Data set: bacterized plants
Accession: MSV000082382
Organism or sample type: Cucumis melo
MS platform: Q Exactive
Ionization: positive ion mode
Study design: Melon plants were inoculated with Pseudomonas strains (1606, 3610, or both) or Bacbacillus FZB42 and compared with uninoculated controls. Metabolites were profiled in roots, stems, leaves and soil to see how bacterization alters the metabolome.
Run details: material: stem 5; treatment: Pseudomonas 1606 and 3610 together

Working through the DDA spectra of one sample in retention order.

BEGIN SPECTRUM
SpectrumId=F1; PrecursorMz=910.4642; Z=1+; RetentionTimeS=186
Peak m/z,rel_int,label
85.029,122,C4H5O2+
91.054,97,C7H7+
93.070,688,C7H9+
97.028,147,C5H5O2+
107.086,1000,C8H11+
115.039,85,C5H7O3+
127.039,98,C6H7O3+
133.049,83,C5H9O4+
135.117,848,C10H15+
145.050,106,C6H9O4+
END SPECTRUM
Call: [2M+NH4]+ of C21H34O10: CC1(C)C2CC=C(COC3OC(COC4OCC(O)(CO)C4O)C(O)C(O)C3O)C1C2, or an isomer much like it. Likely class: Prenol lipids. This ion alone may not settle the call. Confidence 0.91.

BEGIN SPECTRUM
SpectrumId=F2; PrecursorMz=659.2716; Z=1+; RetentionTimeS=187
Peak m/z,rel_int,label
166.087,327,C9H12NO2+
190.050,359,C10H8NO3+
204.066,843,C11H10NO3+
257.128,334,
285.124,509,C16H17N2O3+
303.134,363,C16H19N2O4+
325.118,619,C18H17N2O4+
462.165,348,C25H24N3O6+
474.167,1000,C26H24N3O6+
627.246,792,C34H35N4O8+ (loss of CH4O)
END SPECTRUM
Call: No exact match. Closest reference: Ep-PxB-6, C=CC1=C(C)C(=Cc2[nH]c(C3c4[nH]c(Cc5[nH]c(C=O)c(C)c5CCO)c(C)c4C(=O)C3C(=O)OC)c(CCC(=O)O)c2C)NC1=O ([M+H]+ 643.2762), shifted by +15.9949 (+O). So [M+H]+ of C35H38N4O9. The formula is firmer than the structure.

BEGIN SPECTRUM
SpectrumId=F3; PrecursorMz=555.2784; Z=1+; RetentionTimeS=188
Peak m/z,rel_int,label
253.987,30,
333.078,276,C11H18NaO10+
335.095,914,C11H20NaO10+
406.125,36,
555.280,1000,C26H44NaO11+ (precursor)
END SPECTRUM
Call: The ion is C26H44NaO11+. Confidence 0.91.

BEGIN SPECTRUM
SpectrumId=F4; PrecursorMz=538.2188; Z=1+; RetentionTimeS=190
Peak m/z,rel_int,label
110.096,257,C7H12N+
138.091,516,C8H12NO+
166.086,1000,C9H12NO2+
172.039,234,C10H6NO2+
204.066,177,C11H10NO3+
293.093,202,C17H13N2O3+
325.119,259,C18H17N2O4+
341.112,262,C18H17N2O5+
353.113,262,C19H17N2O5+
506.193,484,C27H28N3O7+ (loss of CH4O)
END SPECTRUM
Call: Likely formula C28H31N3O8 ([M+H]+, ion C28H32N3O8+). Confidence 0.93.

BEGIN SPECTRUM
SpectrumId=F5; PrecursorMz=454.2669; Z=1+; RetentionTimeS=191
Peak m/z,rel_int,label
85.029,1000,C4H5O2+
97.028,618,C5H5O2+
109.028,84,C6H5O2+
115.039,243,C5H7O3+
127.039,393,C6H7O3+
133.049,243,C5H9O4+
143.143,85,C9H19O+
145.049,589,C6H9O4+
163.060,95,C6H11O5+
241.072,101,C11H13O6+
END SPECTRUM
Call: Likely formula C20H36O10 ([M+NH4]+, ion C20H40NO10+). Confidence 0.99.

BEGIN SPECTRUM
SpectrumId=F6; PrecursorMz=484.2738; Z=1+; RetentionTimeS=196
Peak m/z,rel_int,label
85.029,1000,C4H5O2+
85.101,355,
97.028,982,C5H5O2+
115.039,753,C5H7O3+
127.039,531,C6H7O3+
133.050,674,C5H9O4+
145.049,594,C6H9O4+
173.154,360,
241.071,170,C11H13O6+
287.186,234,C15H27O5+
END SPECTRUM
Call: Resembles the [M+NH4]+ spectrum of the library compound (CC1(C)C2CCC(COC3OC(COC4OCC(O)(CO)C4O)C(O)C(O)C3O)C1C2, m/z 466.2647); the precursor differs by +H2O. That gives C21H42NO11+. The scaffold is a hypothesis.

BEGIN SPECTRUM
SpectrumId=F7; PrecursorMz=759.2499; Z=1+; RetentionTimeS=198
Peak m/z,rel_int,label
93.070,191,C7H9+
121.101,224,C9H13+
149.096,165,C10H13O+
299.055,543,C16H11O6+
329.066,1000,C17H13O7+
353.066,421,C19H13O7+
383.076,189,C20H15O8+
413.087,154,C21H17O9+
431.097,193,C21H19O10+
449.108,214,C21H21O11+
END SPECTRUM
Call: Likely formula C37H42O17 ([M+H]+, ion C37H43O17+). Confidence 0.96.

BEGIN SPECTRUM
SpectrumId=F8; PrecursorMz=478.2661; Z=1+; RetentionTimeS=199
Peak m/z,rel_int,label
85.029,521,C4H5O2+
93.070,448,C7H9+
97.029,486,C5H5O2+
107.086,1000,C8H11+
115.039,300,C5H7O3+
121.101,647,C9H13+
127.039,308,C6H7O3+
145.050,232,C6H9O4+
149.133,811,C11H17+
177.164,281,C13H21+
END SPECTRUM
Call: Likely formula C22H36O10 ([M+NH4]+, ion C22H40NO10+). Confidence 0.96.
